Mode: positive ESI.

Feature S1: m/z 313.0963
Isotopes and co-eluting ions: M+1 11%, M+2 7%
over 40%: [91.0542 [C7H7+] / 110.0713 [C5H8N3+] / 285.1012 [C11H17N4O3S+ loss of CO] / 313.0961 [C12H17N4O4S+ (precursor)]]
10 to 40%: [83.0603 [C4H7N2+] / 85.0109 [C4H5S+] / 95.0605 [C5H7N2+] / 102.0370 [C4H8NS+] / 149.0234 [C8H5O3+] / 156.0766 [C6H10N3O2+] / 295.0862 [C12H15N4O3S+ loss of H2O]]
up to 10%: [58.9950 [C2H3S+] / 65.0388 [C5H5+] / 68.0498 [C4H6N+] / 81.0447 [C4H5N2+] / 113.0709 [C5H9N2O+] / 138.1021 [C7H12N3+] / 196.0536 [C8H10N3OS+] / 242.2016 / 249.0979 [C11H13N4O3+ loss of CH4OS]]
Formula only (level 4): C12H16N4O4S, [M+H]+. tR 7.1 min. Energy setting: 57.

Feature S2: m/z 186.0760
over 40%: [67.0544 [C5H7+] / 126.0914 / 168.1017]
10 to 40%: [56.0496 [C3H6N+] / 60.0444 [C2H6NO+] / 65.0386 [C5H5+] / 68.0495 [C4H6N+] / 71.0490 [C4H7O+] / 74.0598 [C3H8NO+] / 84.0443 [C4H6NO+] / 86.0963 [C5H12N+ loss of C3O4] / 95.0492 [C6H7O+ loss of C2H5NO3] / 96.0445 [C5H6NO+ loss of C3H6O3] / 98.0599 [C5H8NO+ loss of C3H4O3] / 100.9798 / 113.0594 [C6H9O2+ loss of C2H3NO2] / 126.0552 [C6H8NO2+ loss of C2H4O2] / 138.0549 [C7H8NO2+ loss of CH4O2] / 144.0655 [C6H10NO3+ loss of C2H2O] / 186.0724]
up to 10%: [53.0386 [C4H5+] / 57.0336 [C3H5O+] / 58.0654 [C3H8N+] / 69.0335 [C4H5O+] / 70.0651 [C4H8N+] / 71.0728 / 80.0494 [C5H6N+] / 81.0336 [C5H5O+] / 82.0645 [C5H8N+] / 83.0729 / 86.9121 / 89.9761 / 97.0282 [C5H5O2+ loss of C3H7NO2] / 121.1219 / 150.0916 / 168.0659 [C8H10NO3+ loss of H2O]]
Composition C8H12NO4+; not identified further. Possibly formed in the source. tR 7.1 min. Energy setting: 57.

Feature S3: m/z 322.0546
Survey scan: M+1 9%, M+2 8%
over 40%: [322.0546 [C10H13KN5O5+ (precursor)]]
10 to 40%: [190.0130]
up to 10%: [102.0187 [C3H4NO3+] / 302.7245]
C10H13KN5O5+; most likely C10H13N5O5 as [M+K]+. No structure assigned. Class: Purine nucleosides. This ion alone may not settle the call. tR 7.1 min. Energy setting: 57.

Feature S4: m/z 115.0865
over 40%: [70.0652 [C4H8N+ loss of CH3NO]]
10 to 40%: [115.0865 [C5H11N2O+ (precursor)]]
up to 10%: [97.0758 [C5H9N2+ loss of H2O]]
Composition C5H11N2O+; not identified further. tR 7.2 min. Energy setting: 57.
Chance of each structure: 3-aminopiperidin-2-one, NC1CCCNC1=O as [M+H]+ 34% | Ornithine, NCCCC(N)C(=O)O as [M+H-H2O]+ 28% | prolinamide, NC(=O)C1CCCN1 as [M+H]+ 7% | other 31%

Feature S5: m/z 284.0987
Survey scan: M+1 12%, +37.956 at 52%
over 40%: [152.0566 [C5H6N5O+]]
10 to 40%: [153.0407 [C5H5N4O2+]]
up to 10%: [110.0349 [C4H4N3O+] / 135.0300 [C5H3N4O+]]
C10H14N5O5+; most likely C10H13N5O5 as [M+H]+. No structure assigned. Class: Purine nucleosides. tR 7.2 min. Energy setting: 57.
Chance of each structure for C10H13N5O5 [M+H]+: Guanosine, Nc1nc2c(ncn2C2OC(CO)C(O)C2O)c(=O)[nH]1 43% | other 57%

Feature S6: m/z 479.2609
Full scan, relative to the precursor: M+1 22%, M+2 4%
over 40%: [136.0756 [C8H10NO+] / 479.2611 [C22H35N6O6+ (precursor)]]
10 to 40%: [70.0652 [C4H8N+] / 71.0605 [C3H7N2+] / 91.0542 [C7H7+]]
up to 10%: [72.0808 [C4H10N+] / 107.0489 [C7H7O+] / 115.0865 [C5H11N2O+] / 116.0706 [C5H10NO2+] / 119.0490 [C8H7O+] / 126.1024 [C6H12N3+] / 172.1082 [C7H14N3O2+] / 203.1498 [C8H19N4O2+] / 409.2078 [C19H29N4O6+ loss of C3H6N2] / 448.2179 [C21H30N5O6+ loss of CH5N]]
C22H35N6O6+; most likely C22H34N6O6 as [M+H]+. No structure assigned. tR 7.2 min. Energy setting: 57.

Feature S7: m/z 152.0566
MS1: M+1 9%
over 40%: [152.0567 [C5H6N5O+ (precursor)]]
up to 10%: [55.0291 [C2H3N2+ loss of C3H3N3O] / 58.0653 / 64.0341 / 80.0244 [C3H2N3+ loss of C2H4N2O] / 82.0398 [C3H4N3+ loss of C2H2N2O] / 107.0352 [C4H3N4+ loss of CH3NO] / 109.0511 [C4H5N4+ loss of HNCO] / 110.0348 [C4H4N3O+ loss of CH2N2] / 128.0452 / 134.0471 / 135.0300 [C5H3N4O+ loss of NH3]]
Composition C5H6N5O+; not identified further. Class: Imidazopyrimidines. tR 7.2 min. Energy setting: 57.

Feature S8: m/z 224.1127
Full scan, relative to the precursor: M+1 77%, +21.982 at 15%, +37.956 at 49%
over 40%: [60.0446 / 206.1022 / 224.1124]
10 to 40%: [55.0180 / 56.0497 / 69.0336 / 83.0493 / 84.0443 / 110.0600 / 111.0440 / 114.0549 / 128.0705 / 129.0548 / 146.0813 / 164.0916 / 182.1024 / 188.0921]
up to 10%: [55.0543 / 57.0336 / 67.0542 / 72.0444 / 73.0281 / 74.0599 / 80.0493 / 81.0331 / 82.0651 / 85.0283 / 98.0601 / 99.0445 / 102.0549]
Not annotated. tR 7.2 min. Energy setting: 57.

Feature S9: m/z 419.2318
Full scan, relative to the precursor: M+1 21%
over 40%: [72.0809 [C4H10N+] / 84.0809 [C5H10N+] / 419.2319 [C18H35N4O5S+ (precursor)]]
10 to 40%: [55.0545 [C4H7+] / 56.0497 [C3H6N+] / 61.0108 [C2H5S+] / 104.0527 [C4H10NS+] / 130.0863 [C6H12NO2+] / 147.1127 [C6H15N2O2+]]
up to 10%: [98.0602 [C5H8NO+] / 129.1021 [C6H13N2O+] / 146.0633 [C6H12NOS+] / 246.1822]
C18H35N4O5S+; most likely C18H34N4O5S as [M+H]+. No structure assigned. Class: Polypeptides. tR 7.3 min. Energy setting: 57.
Chance of each structure for C18H34N4O5S [M+H]+: CSCCC(NC(C)=O)C(=O)NC(C(=O)NC(CCCCN)C(=O)O)C(C)C (in silico) 22% | other 78%

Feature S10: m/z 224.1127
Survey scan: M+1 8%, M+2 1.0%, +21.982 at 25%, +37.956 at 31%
over 40%: [60.0446 [C2H6NO+] / 206.1021 [C8H16NO5+ loss of H2O] / 224.1126 [C8H18NO6+ (precursor)]]
10 to 40%: [56.0497 [C3H6N+] / 83.0492 [C5H7O+] / 110.0601 [C6H8NO+] / 111.0441 [C6H7O2+] / 129.0544 [C6H9O3+ loss of C2H9NO3] / 146.0813 [C6H12NO3+ loss of C2H6O3] / 164.0915 [C6H14NO4+ loss of C2H4O2] / 182.1022 [C6H16NO5+ loss of C2H2O] / 188.0914 [C8H14NO4+ loss of 2 H2O]]
up to 10%: [55.0180 [C3H3O+] / 55.0544 [C4H7+] / 61.0287 [C2H5O2+] / 69.0336 [C4H5O+] / 72.0444 [C3H6NO+] / 80.0495 [C5H6N+] / 81.0333 [C5H5O+] / 82.0651 [C5H8N+] / 84.0445 [C4H6NO+] / 85.0283 [C4H5O2+] / 98.0599 [C5H8NO+] / 99.0440 [C5H7O2+] / 102.0549 [C4H8NO2+] / 114.0553 [C5H8NO2+] / 128.0708 [C6H10NO2+ loss of C2H8O4] / 170.0809 [C8H12NO3+ loss of 3 H2O]]
C8H18NO6+; most likely C8H17NO6 as [M+H]+. No structure assigned. Class: Organooxygen compounds. tR 7.3 min. Energy setting: 57.
Chance of each structure for C8H17NO6 [M+H]+: N-(1,3,4,5,6-pentahydroxyhexan-2-yl)acetamide, CC(=O)NC(CO)C(O)C(O)C(O)CO 45% | N-[(2S,3R,4R,5R)-2,3,4,5,6-pentahydroxyhexyl]acetamide, CC(=O)NCC(O)C(O)C(O)C(O)CO 10% | CC(=O)NC(CO)C(O)C(CO)OCO 4% | other 41%

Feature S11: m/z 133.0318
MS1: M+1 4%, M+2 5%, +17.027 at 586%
over 40%: [61.0108 [C2H5S+ loss of C3H4O2] / 87.0263 [C4H7S+ loss of CH2O2]]
10 to 40%: [58.9950 [C2H3S+ loss of C3H6O2] / 85.0283 [C4H5O2+ loss of CH4S] / 133.0318 [C5H9O2S+ (precursor)]]
up to 10%: [57.0338 [C3H5O+ loss of C2H4OS] / 72.0029 / 74.9900 [C2H3OS+ loss of C3H6O] / 75.0262 [C3H7S+ loss of C2H2O2] / 77.0057 [C2H5OS+ loss of C3H4O] / 85.0108 [C4H5S+ loss of CH4O2] / 105.0006 [C3H5O2S+ loss of C2H4]]
Composition C5H9O2S+; not identified further. tR 7.4 min. Energy setting: 57.

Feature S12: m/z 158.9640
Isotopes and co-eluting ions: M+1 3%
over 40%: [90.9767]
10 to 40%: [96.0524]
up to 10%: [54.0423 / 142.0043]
No annotation. tR 7.4 min. Energy setting: 57.

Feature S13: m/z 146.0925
over 40%: [60.0809 [C3H10N+ loss of C2H2N2O2] / 87.0441 [C4H7O2+ loss of CH5N3]]
Composition C5H12N3O2+; not identified further. tR 7.4 min. Energy setting: 57.
Chance of each structure for C5H11N3O2 [M+H]+: 4-guanidinobutanoic acid, NC(N)=NCCCC(=O)O 26% | other 74%

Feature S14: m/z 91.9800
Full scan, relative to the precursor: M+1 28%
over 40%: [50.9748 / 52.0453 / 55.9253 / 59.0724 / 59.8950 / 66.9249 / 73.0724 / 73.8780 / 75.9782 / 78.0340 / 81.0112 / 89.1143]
No annotation. tR 7.4 min. Energy setting: 57.

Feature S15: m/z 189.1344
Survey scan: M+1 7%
over 40%: [70.0652 [C4H8N+]]
10 to 40%: [60.0558 / 130.0862 [C6H12NO2+ loss of CH5N3] / 189.1345 [C7H17N4O2+ (precursor)]]
up to 10%: [172.1080 [C7H14N3O2+ loss of NH3]]
C7H16N4O2, [M+H]+: Arginine methyl ester or an isomer (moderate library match). C(CCC(N)C(=O)OC)N=C(N)N. tR 7.7 min. Energy setting: 57.

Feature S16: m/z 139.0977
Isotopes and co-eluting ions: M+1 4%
over 40%: [81.0447 [C4H5N2+ loss of C2H6N2] / 122.0713 [C6H8N3+ loss of NH3] / 139.0977 [C6H11N4+ (precursor)]]
10 to 40%: [54.0340 [C3H4N+ loss of C3H7N3]]
Composition C6H11N4+; not identified further. Class: Diazines. tR 7.8 min. Energy setting: 57.

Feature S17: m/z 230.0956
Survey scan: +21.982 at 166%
over 40%: [60.0809 [C3H10N+] / 127.0324 [C5H7N2S+] / 186.1057 [C8H16N3S+ loss of CO2] / 230.0967 [C9H16N3O2S+ (precursor)]]
10 to 40%: [68.0496 [C4H6N+] / 68.9247 / 69.0573 / 70.0652 [C4H8N+] / 71.0683 / 85.0269 / 90.9769 / 95.0490 [C6H7O+] / 143.0898 [C8H15S+ loss of CHN3O2] / 162.0500 / 215.9662]
Composition C9H16N3O2S+; not identified further. Class: Carboxylic acids and derivatives. tR 7.9 min. Energy setting: 57.

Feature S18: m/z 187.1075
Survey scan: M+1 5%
over 40%: [70.0652 [C4H8N+]]
10 to 40%: [187.1080 [C8H15N2O3+ (precursor)]]
up to 10%: [125.0208]
Composition C8H15N2O3+; not identified further. Class: Carboxylic acids and derivatives. tR 7.9 min. Energy setting: 57.

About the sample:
Organism or sample type: Homo sapiens
Mass spectrometer: Thermo Q Exactive HF hybrid Orbitrap
Study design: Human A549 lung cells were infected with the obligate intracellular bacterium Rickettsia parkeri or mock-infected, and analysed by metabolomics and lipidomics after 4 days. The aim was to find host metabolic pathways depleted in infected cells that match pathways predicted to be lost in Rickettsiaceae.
Run details: strain: A549; material: A549 cells; time: 4 days; treatment: mock infection (DMEM only); genotype: Human
Dataset: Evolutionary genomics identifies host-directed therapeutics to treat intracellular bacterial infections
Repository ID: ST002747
